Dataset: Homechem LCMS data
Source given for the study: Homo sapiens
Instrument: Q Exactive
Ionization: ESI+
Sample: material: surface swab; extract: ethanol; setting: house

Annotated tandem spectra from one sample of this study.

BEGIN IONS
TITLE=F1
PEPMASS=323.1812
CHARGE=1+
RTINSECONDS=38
84.925 13
86.060 159 C4H8NO+
96.081 152 C6H10N+
104.070 999 C4H10NO2+
114.091 66 C6H12NO+
122.081 79 C4H12NO3+
140.071 24
146.081 27
151.038 21
158.081 17
184.096 81
189.043 17
202.107 43 C9H16NO4+
203.058 22
217.188 17
240.115 16
243.134 95 C11H19N2O4+ (loss of C2H8O3)
261.144 57 C11H21N2O5+ (loss of C2H6O2)
263.719 17
277.096 27
295.106 37
305.170 185 C13H25N2O6+ (loss of H2O)
323.183 312 C13H27N2O7+ (precursor)
END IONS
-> Formula only (level 4): C13H26N2O7, [M+H]+.

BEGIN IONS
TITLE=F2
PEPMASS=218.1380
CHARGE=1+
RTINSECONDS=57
86.096 161 C5H12N+
88.039 26 C3H6NO2+
98.096 50 C6H12N+
102.055 24
104.070 395 C4H10NO2+
114.091 30 C6H12NO+
118.086 138
140.107 74
158.117 204
159.102 42
163.825 22
170.116 25
172.133 195 C9H18NO2+ (loss of CH2O2)
186.056 33
190.143 999 C9H20NO3+ (loss of CO)
200.128 61 C10H18NO3+ (loss of H2O)
212.854 24
218.138 155 C10H20NO4+ (precursor)
END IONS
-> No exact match. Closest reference: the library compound, CC(C)CC(NCC(O)C(O)CO)C(=O)O ([M+H]+ 236.1492), shifted by -18.0106 (-H2O). That gives C10H20NO4+. The formula is firmer than the structure.

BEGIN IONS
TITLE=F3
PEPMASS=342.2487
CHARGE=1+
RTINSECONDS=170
78.025 46
85.065 47 C5H9O+
86.060 93
87.044 78 C4H7O2+
89.060 999 C4H9O2+
99.044 51 C5H7O2+
101.060 152 C5H9O2+
103.075 746 C5H11O2+
117.091 64 C6H13O2+
133.085 224 C6H13O3+
146.081 331
147.101 335 C7H15O3+
157.047 79
161.118 62 C8H17O3+
165.090 60 C10H13O2+
166.155 46
182.227 50
183.101 87 C10H15O3+
191.127 68
208.095 76
267.178 61
324.218 50
325.222 307 C15H33O7+ (loss of NH3)
END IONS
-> Ion formula C15H36NO7+; adduct and structure open. (p = 0.94)
